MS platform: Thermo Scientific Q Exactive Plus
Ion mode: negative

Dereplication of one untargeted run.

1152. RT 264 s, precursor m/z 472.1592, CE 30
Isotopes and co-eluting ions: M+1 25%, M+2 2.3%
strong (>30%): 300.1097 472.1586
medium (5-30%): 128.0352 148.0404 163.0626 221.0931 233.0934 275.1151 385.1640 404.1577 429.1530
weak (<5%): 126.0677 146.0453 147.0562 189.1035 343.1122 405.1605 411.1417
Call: Likely formula C20H23N7O7 ([M-H]-, ion C20H22N7O7-). Class: Carboxylic acids and derivatives.
Peak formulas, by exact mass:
- m/z 126.0677 C5H8N3O-
- m/z 128.0352 C5H6NO3-
- m/z 146.0453 C5H8NO4-
- m/z 147.0562 C8H7N2O-
- m/z 148.0404 C8H6NO2-
- m/z 163.0626 C7H7N4O-
- m/z 189.1035 C11H13N2O-
- m/z 221.0931 C11H13N2O3-
- m/z 233.0934 C12H13N2O3-
- m/z 275.1151 C13H15N4O3-
- m/z 385.1640 C18H21N6O4- loss of C2HNO3
- m/z 404.1577 C18H22N5O6- loss of C2N2O
- m/z 411.1417 C19H19N6O5- loss of CH3NO2
- m/z 429.1530 C19H21N6O6- loss of HNCO
- m/z 472.1586 C20H22N7O7- precursor
Candidates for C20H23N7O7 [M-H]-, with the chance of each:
- N=c1nc(O)c2c([nH]1)N=CC(CNc1ccc(C(=O)NC(CCC(=O)O)C(=O)O)cc1)N2CO: 0.14
- CN1C(=O)c2nc(N)nc(=O)n2CC1CNc1ccc(C(=O)NC(CCC(=O)O)C(=O)O)cc1: 0.07
- Nc1nc(O)c2c(n1)NC(CNc1ccc(C(=O)NC(CCC(=O)O)C(=O)O)cc1)CN2C=O: 0.04
- something else: 0.75

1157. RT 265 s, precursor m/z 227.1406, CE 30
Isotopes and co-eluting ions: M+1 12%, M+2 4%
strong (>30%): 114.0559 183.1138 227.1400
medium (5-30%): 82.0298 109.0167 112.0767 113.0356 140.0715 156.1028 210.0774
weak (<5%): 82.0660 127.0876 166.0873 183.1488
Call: Likely formula C11H20N2O3 ([M-H]-, ion C11H19N2O3-). Class: Carboxylic acids and derivatives.
Peak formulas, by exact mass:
- m/z 82.0298 C4H4NO-
- m/z 82.0660 C5H8N-
- m/z 109.0167 C5H3NO2-•
- m/z 112.0767 C6H10NO-
- m/z 113.0356 C4H5N2O2-
- m/z 114.0559 C5H8NO2-
- m/z 127.0876 C6H11N2O-
- m/z 140.0715 C7H10NO2- loss of C4H9NO
- m/z 156.1028 C8H14NO2- loss of C3H5NO
- m/z 166.0873 C9H12NO2- loss of C2H7NO
- m/z 183.1138 C9H15N2O2- loss of C2H4O
- m/z 227.1400 C11H19N2O3- precursor
Candidates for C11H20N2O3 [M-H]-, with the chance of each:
- Leucylproline, CC(C)CC(N)C(=O)N1CCCC1C(=O)O: 0.23
- H-Ile-Pro-OH, CCC(C)C(N)C(=O)N1CCCC1C(=O)O: 0.08
- something else: 0.69

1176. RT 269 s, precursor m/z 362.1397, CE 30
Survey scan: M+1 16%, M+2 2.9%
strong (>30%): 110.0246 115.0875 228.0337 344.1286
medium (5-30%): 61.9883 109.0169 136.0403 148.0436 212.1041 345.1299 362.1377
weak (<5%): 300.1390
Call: Ion formula C14H24N3O6S-; adduct and structure open. Class: Polypeptides.
Peak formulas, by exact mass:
- m/z 109.0169 C5H3NO2-•
- m/z 110.0246 C5H4NO2-
- m/z 115.0875 C5H11N2O-
- m/z 136.0403 C7H6NO2-
- m/z 148.0436 C5H10NO2S-
- m/z 212.1041 C9H14N3O3-
- m/z 228.0337 C9H10NO4S-
- m/z 300.1390 C13H22N3O3S- loss of CH2O3
- m/z 344.1286 C14H22N3O5S- loss of H2O
- m/z 362.1377 C14H24N3O6S- precursor

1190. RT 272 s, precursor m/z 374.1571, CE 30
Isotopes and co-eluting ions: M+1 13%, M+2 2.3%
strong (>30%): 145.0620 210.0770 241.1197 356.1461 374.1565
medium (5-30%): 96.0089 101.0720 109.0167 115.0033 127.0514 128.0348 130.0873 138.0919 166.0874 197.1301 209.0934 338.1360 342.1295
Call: Likely formula C15H25N3O8 ([M-H]-, ion C15H24N3O8-). Class: Polypeptides.
Peak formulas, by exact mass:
- m/z 96.0089 C4H2NO2-
- m/z 101.0720 C4H9N2O-
- m/z 109.0167 C5H3NO2-•
- m/z 115.0033 C4H3O4-
- m/z 127.0514 C5H7N2O2-
- m/z 128.0348 C5H6NO3-
- m/z 130.0873 C6H12NO2-
- m/z 138.0919 C8H12NO-
- m/z 145.0620 C5H9N2O3-
- m/z 166.0874 C9H12NO2-
- m/z 197.1301 C10H17N2O2-
- m/z 209.0934 C10H13N2O3-
- m/z 210.0770 C10H12NO4-
- m/z 241.1197 C11H17N2O4-
- m/z 338.1360 C15H20N3O6- loss of 2 H2O
- m/z 342.1295 C14H20N3O7- loss of CH4O
- m/z 356.1461 C15H22N3O7- loss of H2O
- m/z 374.1565 C15H24N3O8- precursor

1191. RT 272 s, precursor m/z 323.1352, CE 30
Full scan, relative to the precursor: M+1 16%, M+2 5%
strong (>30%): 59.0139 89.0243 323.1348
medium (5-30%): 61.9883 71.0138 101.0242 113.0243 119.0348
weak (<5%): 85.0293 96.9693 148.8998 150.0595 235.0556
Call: Ion formula C13H23O9-; adduct and structure open.
Peak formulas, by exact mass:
- m/z 59.0139 C2H3O2-
- m/z 71.0138 C3H3O2-
- m/z 85.0293 C4H5O2-
- m/z 89.0243 C3H5O3-
- m/z 101.0242 C4H5O3-
- m/z 113.0243 C5H5O3-
- m/z 119.0348 C4H7O4-
- m/z 323.1348 C13H23O9- precursor

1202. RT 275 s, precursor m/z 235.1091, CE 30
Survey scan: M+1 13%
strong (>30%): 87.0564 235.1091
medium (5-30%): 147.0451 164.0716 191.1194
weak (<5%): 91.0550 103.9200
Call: [M-H]- of Ala-phe (C12H16N2O3); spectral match. CC(N)C(=O)NC(Cc1ccccc1)C(=O)O. Compound class: Organic acids and derivatives / Carboxylic acids and derivatives.
Peak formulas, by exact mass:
- m/z 87.0564 C3H7N2O-
- m/z 91.0550 C7H7- (*Cc1ccccc1)
- m/z 147.0451 C9H7O2- (*C(Cc1ccccc1)C(=O)O)
- m/z 164.0716 C9H10NO2- (*NC(Cc1ccccc1)C(=O)O)
- m/z 191.1194 C11H15N2O- loss of CO2
- m/z 235.1091 C12H15N2O3- precursor

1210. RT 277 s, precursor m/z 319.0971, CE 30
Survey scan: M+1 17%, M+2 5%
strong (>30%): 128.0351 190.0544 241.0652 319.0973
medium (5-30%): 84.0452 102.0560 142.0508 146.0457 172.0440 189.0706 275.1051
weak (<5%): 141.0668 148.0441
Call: Ion formula C12H19N2O6S-; adduct and structure open. Class: Carboxylic acids and derivatives.
Peak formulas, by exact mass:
- m/z 84.0452 C4H6NO-
- m/z 102.0560 C4H8NO2-
- m/z 128.0351 C5H6NO3-
- m/z 141.0668 C6H9N2O2-
- m/z 142.0508 C6H8NO3-
- m/z 146.0457 C5H8NO4-
- m/z 148.0441 C5H10NO2S-
- m/z 172.0440 C7H10NO2S-
- m/z 189.0706 C7H13N2O2S-
- m/z 190.0544 C7H12NO3S-
- m/z 241.0652 C10H13N2O3S- loss of C2H6O3
- m/z 319.0973 C12H19N2O6S- precursor

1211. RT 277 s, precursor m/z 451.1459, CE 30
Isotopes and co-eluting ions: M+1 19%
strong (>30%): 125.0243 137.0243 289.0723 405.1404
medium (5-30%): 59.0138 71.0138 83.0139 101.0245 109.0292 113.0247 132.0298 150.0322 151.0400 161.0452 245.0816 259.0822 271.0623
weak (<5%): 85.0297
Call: Tentative composition C18H27O13-.
Peak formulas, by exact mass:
- m/z 59.0138 C2H3O2-
- m/z 71.0138 C3H3O2-
- m/z 83.0139 C4H3O2-
- m/z 85.0297 C4H5O2-
- m/z 101.0245 C4H5O3-
- m/z 109.0292 C6H5O2-
- m/z 113.0247 C5H5O3-
- m/z 125.0243 C6H5O3-
- m/z 137.0243 C7H5O3-
- m/z 151.0400 C8H7O3-
- m/z 161.0452 C6H9O5-
- m/z 245.0816 C14H13O4-
- m/z 259.0822 C11H15O7-
- m/z 289.0723 C15H13O6-
- m/z 405.1404 C17H25O11- loss of CH2O2

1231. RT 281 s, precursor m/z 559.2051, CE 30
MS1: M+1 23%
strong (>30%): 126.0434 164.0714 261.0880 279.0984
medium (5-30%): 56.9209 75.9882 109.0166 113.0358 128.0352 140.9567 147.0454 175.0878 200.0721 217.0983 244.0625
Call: Ion formula C26H31N4O10-; adduct and structure open. Class: Carboxylic acids and derivatives.
Peak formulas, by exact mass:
- m/z 113.0358 C4H5N2O2-
- m/z 126.0434 C5H6N2O2-•
- m/z 128.0352 C5H6NO3-
- m/z 147.0454 C9H7O2-
- m/z 164.0714 C9H10NO2-
- m/z 175.0878 C10H11N2O-
- m/z 200.0721 C12H10NO2-
- m/z 217.0983 C12H13N2O2-
- m/z 244.0625 C13H10NO4-
- m/z 261.0880 C13H13N2O4-
- m/z 279.0984 C13H15N2O5-

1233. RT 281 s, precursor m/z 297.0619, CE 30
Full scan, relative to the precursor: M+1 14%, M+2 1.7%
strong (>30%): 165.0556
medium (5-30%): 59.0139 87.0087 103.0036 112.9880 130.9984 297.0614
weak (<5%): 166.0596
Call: Likely formula C13H14O8 ([M-H]-, ion C13H13O8-).
Peak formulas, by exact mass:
- m/z 59.0139 C2H3O2-
- m/z 87.0087 C3H3O3-
- m/z 103.0036 C3H3O4-
- m/z 112.9880 C4HO4-
- m/z 130.9984 C4H3O5-
- m/z 165.0556 C9H9O3-
- m/z 297.0614 C13H13O8- precursor
Candidates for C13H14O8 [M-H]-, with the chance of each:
- O=C(CCc1ccc(O)cc1)OC(C(=O)O)C(O)C(=O)O (in silico): 0.12
- something else: 0.88

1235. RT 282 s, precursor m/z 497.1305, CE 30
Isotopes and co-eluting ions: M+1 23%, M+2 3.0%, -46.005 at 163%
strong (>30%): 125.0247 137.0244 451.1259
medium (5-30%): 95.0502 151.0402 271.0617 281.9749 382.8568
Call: Tentative: Catechin 3-O-glucose (C21H24O11, [M+HCOO]-), OCC1OC(OC2Cc3c(O)cc(O)cc3OC2c2ccc(O)c(O)c2)C(O)C(O)C1O, or a close isomer. (Phenylpropanoids and polyketides / Flavonoids).
Peak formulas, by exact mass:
- m/z 125.0247 C6H5O3-
- m/z 137.0244 C7H5O3-
- m/z 151.0402 C8H7O3-
- m/z 271.0617 C15H11O5-
- m/z 451.1259 C21H23O11- loss of CH2O2

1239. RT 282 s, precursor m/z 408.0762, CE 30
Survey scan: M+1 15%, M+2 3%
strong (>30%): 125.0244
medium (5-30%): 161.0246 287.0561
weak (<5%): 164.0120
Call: Likely formula C18H19NO8S ([M-H]-, ion C18H18NO8S-).
Peak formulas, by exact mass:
- m/z 125.0244 C6H5O3-
- m/z 161.0246 C9H5O3-
- m/z 287.0561 C15H11O6-

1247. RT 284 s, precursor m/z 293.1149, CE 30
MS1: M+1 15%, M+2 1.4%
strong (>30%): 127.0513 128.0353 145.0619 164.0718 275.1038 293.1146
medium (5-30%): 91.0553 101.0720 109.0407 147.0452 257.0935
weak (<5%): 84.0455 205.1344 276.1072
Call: Ion formula C14H17N2O5-; adduct and structure open.
Peak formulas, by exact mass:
- m/z 84.0455 C4H6NO-
- m/z 91.0553 C7H7-
- m/z 101.0720 C4H9N2O-
- m/z 109.0407 C5H5N2O-
- m/z 127.0513 C5H7N2O2-
- m/z 128.0353 C5H6NO3-
- m/z 145.0619 C5H9N2O3-
- m/z 147.0452 C9H7O2-
- m/z 164.0718 C9H10NO2-
- m/z 205.1344 C12H17N2O- loss of C2O4
- m/z 257.0935 C14H13N2O3- loss of 2 H2O
- m/z 275.1038 C14H15N2O4- loss of H2O
- m/z 293.1146 C14H17N2O5- precursor

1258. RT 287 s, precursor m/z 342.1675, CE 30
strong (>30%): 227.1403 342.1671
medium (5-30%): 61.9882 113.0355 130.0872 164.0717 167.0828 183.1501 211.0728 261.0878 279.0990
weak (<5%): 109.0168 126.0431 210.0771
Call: Likely formula C15H25N3O6 ([M-H]-, ion C15H24N3O6-).
Peak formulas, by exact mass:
- m/z 113.0355 C4H5N2O2-
- m/z 130.0872 C6H12NO2-
- m/z 164.0717 C9H10NO2-
- m/z 167.0828 C8H11N2O2-
- m/z 183.1501 C10H19N2O-
- m/z 210.0771 C10H12NO4-
- m/z 211.0728 C9H11N2O4-
- m/z 227.1403 C11H19N2O3-
- m/z 261.0878 C13H13N2O4- loss of C2H11NO2
- m/z 279.0990 C13H15N2O5- loss of C2H9NO
- m/z 342.1671 C15H24N3O6- precursor
Candidates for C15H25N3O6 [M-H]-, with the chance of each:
- Asp-Pro-Ile, CCC(C)C(NC(=O)C1CCCN1C(=O)C(N)CC(=O)O)C(=O)O: 0.08
- Asp-Pro-Leu, CC(C)CC(NC(=O)C1CCCN1C(=O)C(N)CC(=O)O)C(=O)O: 0.07
- something else: 0.85

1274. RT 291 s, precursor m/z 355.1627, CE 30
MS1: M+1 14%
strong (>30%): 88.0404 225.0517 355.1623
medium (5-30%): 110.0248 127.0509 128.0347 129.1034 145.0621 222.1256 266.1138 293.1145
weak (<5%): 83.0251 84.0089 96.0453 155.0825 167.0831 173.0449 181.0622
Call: Ion formula C15H23N4O6-; adduct and structure open.
Peak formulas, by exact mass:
- m/z 83.0251 C3H3N2O-
- m/z 84.0089 C3H2NO2-
- m/z 88.0404 C3H6NO2-
- m/z 96.0453 C5H6NO-
- m/z 110.0248 C5H4NO2-
- m/z 127.0509 C5H7N2O2-
- m/z 128.0347 C5H6NO3-
- m/z 129.1034 C6H13N2O-
- m/z 145.0621 C5H9N2O3-
- m/z 155.0825 C7H11N2O2-
- m/z 167.0831 C8H11N2O2-
- m/z 173.0449 C7H9O5-
- m/z 181.0622 C8H9N2O3-
- m/z 222.1256 C11H16N3O2-
- m/z 225.0517 C9H9N2O5-
- m/z 266.1138 C12H16N3O4- loss of C3H7NO2
- m/z 293.1145 C14H17N2O5- loss of CH6N2O
- m/z 355.1623 C15H23N4O6- precursor

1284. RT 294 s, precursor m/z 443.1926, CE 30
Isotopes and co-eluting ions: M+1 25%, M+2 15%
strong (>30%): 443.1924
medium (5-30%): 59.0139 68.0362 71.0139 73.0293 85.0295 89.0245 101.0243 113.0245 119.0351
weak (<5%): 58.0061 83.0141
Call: Likely formula C21H32O10 ([M-H]-, ion C21H31O10-). Class: Prenol lipids.
Peak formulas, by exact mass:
- m/z 59.0139 C2H3O2-
- m/z 71.0139 C3H3O2-
- m/z 73.0293 C3H5O2-
- m/z 83.0141 C4H3O2-
- m/z 85.0295 C4H5O2-
- m/z 89.0245 C3H5O3-
- m/z 101.0243 C4H5O3-
- m/z 113.0245 C5H5O3-
- m/z 119.0351 C4H7O4-
- m/z 443.1924 C21H31O10- precursor
Candidates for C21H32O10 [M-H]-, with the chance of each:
- dihydrophaseic acid 4-O-glucoside, CC(C=CC1(O)C2(C)COC1(C)CC(OC1OC(CO)C(O)C(O)C1O)C2)=CC(=O)O: 0.16
- something else: 0.84

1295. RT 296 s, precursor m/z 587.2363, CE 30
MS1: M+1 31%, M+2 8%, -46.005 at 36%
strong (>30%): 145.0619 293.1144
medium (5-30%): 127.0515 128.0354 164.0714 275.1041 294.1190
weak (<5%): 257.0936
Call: Ion formula C28H35N4O10-; adduct and structure open. Class: Carboxylic acids and derivatives.
Peak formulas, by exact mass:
- m/z 127.0515 C5H7N2O2-
- m/z 128.0354 C5H6NO3-
- m/z 145.0619 C5H9N2O3-
- m/z 164.0714 C9H10NO2-
- m/z 257.0936 C14H13N2O3-
- m/z 275.1041 C14H15N2O4-
- m/z 293.1144 C14H17N2O5-

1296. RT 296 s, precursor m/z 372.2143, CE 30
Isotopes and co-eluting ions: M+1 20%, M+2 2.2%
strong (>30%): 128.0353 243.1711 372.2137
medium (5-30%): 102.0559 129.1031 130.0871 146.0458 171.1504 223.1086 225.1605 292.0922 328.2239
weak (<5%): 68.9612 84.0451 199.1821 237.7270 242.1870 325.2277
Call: Ion formula C17H30N3O6-; adduct and structure open.
Peak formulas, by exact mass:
- m/z 84.0451 C4H6NO-
- m/z 102.0559 C4H8NO2-
- m/z 128.0353 C5H6NO3-
- m/z 129.1031 C6H13N2O-
- m/z 130.0871 C6H12NO2-
- m/z 146.0458 C5H8NO4-
- m/z 171.1504 C9H19N2O-
- m/z 199.1821 C11H23N2O-
- m/z 223.1086 C11H15N2O3-
- m/z 225.1605 C12H21N2O2-
- m/z 242.1870 C12H24N3O2-
- m/z 243.1711 C12H23N2O3-
- m/z 328.2239 C16H30N3O4- loss of CO2
- m/z 372.2137 C17H30N3O6- precursor

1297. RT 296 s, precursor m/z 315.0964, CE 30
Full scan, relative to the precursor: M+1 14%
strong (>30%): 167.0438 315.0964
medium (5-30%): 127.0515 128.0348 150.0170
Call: Likely formula C14H18N2O5 ([M+Na-2H]-, ion C14H16N2NaO5-). Another ion of the same compound would help confirm this.
Peak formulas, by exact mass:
- m/z 127.0515 C5H7N2O2-
- m/z 128.0348 C5H6NO3-
- m/z 150.0170 C5H5NNaO3-
- m/z 167.0438 C5H8N2NaO3-
- m/z 315.0964 C14H16N2NaO5- precursor

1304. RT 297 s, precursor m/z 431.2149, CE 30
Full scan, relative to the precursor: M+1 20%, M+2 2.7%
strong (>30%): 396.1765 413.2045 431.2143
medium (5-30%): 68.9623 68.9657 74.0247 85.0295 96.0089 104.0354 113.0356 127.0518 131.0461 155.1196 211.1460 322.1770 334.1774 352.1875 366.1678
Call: Likely formula C18H32N4O8 ([M-H]-, ion C18H31N4O8-). Class: Polypeptides.
Peak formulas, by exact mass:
- m/z 74.0247 C2H4NO2-
- m/z 85.0295 C4H5O2-
- m/z 96.0089 C4H2NO2-
- m/z 104.0354 C3H6NO3-
- m/z 113.0356 C4H5N2O2-
- m/z 127.0518 C5H7N2O2-
- m/z 131.0461 C4H7N2O3-
- m/z 155.1196 C8H15N2O-
- m/z 211.1460 C11H19N2O2-
- m/z 322.1770 C16H24N3O4-
- m/z 334.1774 C17H24N3O4- loss of CH7NO4
- m/z 352.1875 C17H26N3O5- loss of CH5NO3
- m/z 366.1678 C17H24N3O6- loss of CH7NO2
- m/z 396.1765 C18H26N3O7- loss of H2O + NH3
- m/z 413.2045 C18H29N4O7- loss of H2O
- m/z 431.2143 C18H31N4O8- precursor
Candidates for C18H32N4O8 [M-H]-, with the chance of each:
- Asp-Leu-Val-Ser, CC(C)CC(NC(=O)C(N)CC(=O)O)C(=O)NC(C(=O)NC(CO)C(=O)O)C(C)C: 0.15
- CCC(C)C(NC(=O)C(NC(=O)C(N)CC(=O)O)C(C)C)C(=O)NC(CO)C(=O)O (in silico): 0.04
- CC(C)CC(NC(=O)C(NC(=O)C(N)CC(=O)O)C(C)C)C(=O)NC(CO)C(=O)O (in silico): 0.03
- something else: 0.78

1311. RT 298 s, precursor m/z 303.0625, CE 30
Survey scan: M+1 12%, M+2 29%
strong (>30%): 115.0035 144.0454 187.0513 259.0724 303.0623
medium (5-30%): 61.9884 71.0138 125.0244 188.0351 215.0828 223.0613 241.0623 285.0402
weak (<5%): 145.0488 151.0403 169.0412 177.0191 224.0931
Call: Ion formula C14H11N2O6-; adduct and structure open. Class: Carboxylic acids and derivatives.
Peak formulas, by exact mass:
- m/z 71.0138 C3H3O2-
- m/z 115.0035 C4H3O4-
- m/z 125.0244 C6H5O3-
- m/z 144.0454 C9H6NO-
- m/z 151.0403 C8H7O3-
- m/z 177.0191 C9H5O4-
- m/z 187.0513 C10H7N2O2-
- m/z 188.0351 C10H6NO3-
- m/z 215.0828 C12H11N2O2- loss of C2O4
- m/z 241.0623 C13H9N2O3- loss of CH2O3
- m/z 259.0724 C13H11N2O4- loss of CO2
- m/z 303.0623 C14H11N2O6- precursor

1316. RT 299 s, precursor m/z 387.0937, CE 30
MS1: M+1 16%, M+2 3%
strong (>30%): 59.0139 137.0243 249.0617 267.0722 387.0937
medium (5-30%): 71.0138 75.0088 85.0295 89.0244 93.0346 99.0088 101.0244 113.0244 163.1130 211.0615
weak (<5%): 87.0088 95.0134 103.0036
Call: Ion formula C16H19O11-; adduct and structure open. Class: Organooxygen compounds.
Peak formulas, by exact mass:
- m/z 59.0139 C2H3O2-
- m/z 71.0138 C3H3O2-
- m/z 75.0088 C2H3O3-
- m/z 85.0295 C4H5O2-
- m/z 87.0088 C3H3O3-
- m/z 89.0244 C3H5O3-
- m/z 93.0346 C6H5O-
- m/z 95.0134 C5H3O2-
- m/z 99.0088 C4H3O3-
- m/z 101.0244 C4H5O3-
- m/z 103.0036 C3H3O4-
- m/z 113.0244 C5H5O3-
- m/z 137.0243 C7H5O3-
- m/z 163.1130 C11H15O-
- m/z 211.0615 C10H11O5-
- m/z 249.0617 C9H13O8-
- m/z 267.0722 C9H15O9-
- m/z 387.0937 C16H19O11- precursor

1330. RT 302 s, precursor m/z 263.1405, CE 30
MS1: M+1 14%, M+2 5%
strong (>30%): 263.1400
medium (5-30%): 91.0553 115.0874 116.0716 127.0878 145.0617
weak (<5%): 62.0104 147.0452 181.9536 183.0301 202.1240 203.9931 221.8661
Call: Likely formula C14H20N2O3 ([M-H]-, ion C14H19N2O3-). Class: Carboxylic acids and derivatives.
Peak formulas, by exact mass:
- m/z 91.0553 C7H7-
- m/z 115.0874 C5H11N2O-
- m/z 116.0716 C5H10NO2-
- m/z 127.0878 C6H11N2O-
- m/z 145.0617 C5H9N2O3-
- m/z 147.0452 C9H7O2-
- m/z 202.1240 C13H16NO- loss of CH3NO2
- m/z 263.1400 C14H19N2O3- precursor
Candidates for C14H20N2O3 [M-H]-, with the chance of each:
- Phenylalanylvaline, CC(C)C(NC(=O)C(N)Cc1ccccc1)C(=O)O: 0.12
- something else: 0.88

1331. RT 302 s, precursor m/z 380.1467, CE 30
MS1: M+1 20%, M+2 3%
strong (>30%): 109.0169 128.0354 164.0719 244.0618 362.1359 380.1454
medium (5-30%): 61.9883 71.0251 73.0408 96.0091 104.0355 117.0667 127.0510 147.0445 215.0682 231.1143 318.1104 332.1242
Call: Tentative composition C17H22N3O7-.
Peak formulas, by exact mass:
- m/z 71.0251 C2H3N2O-
- m/z 73.0408 C2H5N2O-
- m/z 96.0091 C4H2NO2-
- m/z 104.0355 C3H6NO3-
- m/z 109.0169 C5H3NO2-•
- m/z 117.0667 C4H9N2O2-
- m/z 127.0510 C5H7N2O2-
- m/z 128.0354 C5H6NO3-
- m/z 147.0445 C9H7O2-
- m/z 164.0719 C9H10NO2-
- m/z 215.0682 C8H11N2O5-
- m/z 231.1143 C13H15N2O2-
- m/z 244.0618 C13H10NO4-
- m/z 318.1104 C15H16N3O5- loss of C2H6O2
- m/z 332.1242 C16H18N3O5- loss of CH4O2
- m/z 362.1359 C17H20N3O6- loss of H2O
- m/z 380.1454 C17H22N3O7- precursor

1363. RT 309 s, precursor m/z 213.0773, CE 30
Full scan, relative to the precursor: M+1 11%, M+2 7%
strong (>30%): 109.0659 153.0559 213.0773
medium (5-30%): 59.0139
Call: Ion formula C10H13O5-; adduct and structure open.
Peak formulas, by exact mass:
- m/z 59.0139 C2H3O2-
- m/z 109.0659 C7H9O-
- m/z 153.0559 C8H9O3- loss of C2H4O2
- m/z 213.0773 C10H13O5- precursor

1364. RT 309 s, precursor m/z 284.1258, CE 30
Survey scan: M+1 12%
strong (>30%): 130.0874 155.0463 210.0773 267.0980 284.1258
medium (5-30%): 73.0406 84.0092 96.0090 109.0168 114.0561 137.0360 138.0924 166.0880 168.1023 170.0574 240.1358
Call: Tentative composition C12H18N3O5-.
Peak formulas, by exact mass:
- m/z 73.0406 C2H5N2O-
- m/z 84.0092 C3H2NO2-
- m/z 96.0090 C4H2NO2-
- m/z 109.0168 C5H3NO2-•
- m/z 114.0561 C5H8NO2-
- m/z 130.0874 C6H12NO2-
- m/z 137.0360 C6H5N2O2-
- m/z 138.0924 C8H12NO-
- m/z 155.0463 C6H7N2O3-
- m/z 166.0880 C9H12NO2-
- m/z 168.1023 C9H14NO2-
- m/z 170.0574 C6H8N3O3-
- m/z 210.0773 C10H12NO4- loss of C2H6N2O
- m/z 240.1358 C11H18N3O3- loss of CO2
- m/z 267.0980 C12H15N2O5- loss of NH3
- m/z 284.1258 C12H18N3O5- precursor

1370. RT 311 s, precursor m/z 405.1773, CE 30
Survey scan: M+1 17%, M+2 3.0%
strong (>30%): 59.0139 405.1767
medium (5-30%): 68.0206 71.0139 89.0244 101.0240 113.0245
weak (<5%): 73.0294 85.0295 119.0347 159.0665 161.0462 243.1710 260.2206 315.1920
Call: Likely formula C18H30O10 ([M-H]-, ion C18H29O10-).
Peak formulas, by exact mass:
- m/z 59.0139 C2H3O2-
- m/z 71.0139 C3H3O2-
- m/z 73.0294 C3H5O2-
- m/z 85.0295 C4H5O2-
- m/z 89.0244 C3H5O3-
- m/z 101.0240 C4H5O3-
- m/z 113.0245 C5H5O3-
- m/z 119.0347 C4H7O4-
- m/z 159.0665 C7H11O4-
- m/z 161.0462 C6H9O5-
- m/z 405.1767 C18H29O10- precursor

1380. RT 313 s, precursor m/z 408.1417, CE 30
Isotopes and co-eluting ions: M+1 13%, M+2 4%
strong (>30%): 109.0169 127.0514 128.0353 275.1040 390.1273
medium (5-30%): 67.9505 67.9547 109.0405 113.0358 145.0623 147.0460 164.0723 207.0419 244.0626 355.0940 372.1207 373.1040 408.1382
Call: Likely formula C18H23N3O8 ([M-H]-, ion C18H22N3O8-).
Peak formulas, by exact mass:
- m/z 109.0169 C5H3NO2-•
- m/z 109.0405 C5H5N2O-
- m/z 113.0358 C4H5N2O2-
- m/z 127.0514 C5H7N2O2-
- m/z 128.0353 C5H6NO3-
- m/z 145.0623 C5H9N2O3-
- m/z 147.0460 C9H7O2-
- m/z 164.0723 C9H10NO2-
- m/z 207.0419 C9H7N2O4-
- m/z 275.1040 C14H15N2O4-
- m/z 355.0940 C18H15N2O6- loss of 2 H2O + NH3
- m/z 372.1207 C18H18N3O6- loss of 2 H2O
- m/z 373.1040 C18H17N2O7- loss of H2O + NH3
- m/z 408.1382 C18H22N3O8- precursor
Candidates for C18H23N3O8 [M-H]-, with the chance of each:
- Asp-Glu-Phe, NC(CC(=O)O)C(=O)NC(CCC(=O)O)C(=O)NC(Cc1ccccc1)C(=O)O: 0.49
- something else: 0.51

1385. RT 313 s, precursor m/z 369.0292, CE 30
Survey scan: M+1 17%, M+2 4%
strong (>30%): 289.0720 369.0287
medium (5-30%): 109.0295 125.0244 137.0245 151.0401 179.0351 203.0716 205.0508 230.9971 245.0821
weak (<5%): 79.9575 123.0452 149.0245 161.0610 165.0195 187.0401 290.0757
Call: Ion formula C15H13O9S-; adduct and structure open. Class: Flavonoids.
Peak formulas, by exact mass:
- m/z 109.0295 C6H5O2-
- m/z 123.0452 C7H7O2-
- m/z 125.0244 C6H5O3-
- m/z 137.0245 C7H5O3-
- m/z 149.0245 C8H5O3-
- m/z 151.0401 C8H7O3-
- m/z 161.0610 C10H9O2-
- m/z 165.0195 C8H5O4-
- m/z 179.0351 C9H7O4-
- m/z 187.0401 C11H7O3-
- m/z 203.0716 C12H11O3-
- m/z 205.0508 C11H9O4-
- m/z 230.9971 C8H7O6S-
- m/z 245.0821 C14H13O4-
- m/z 289.0720 C15H13O6- loss of SO3
- m/z 369.0287 C15H13O9S- precursor
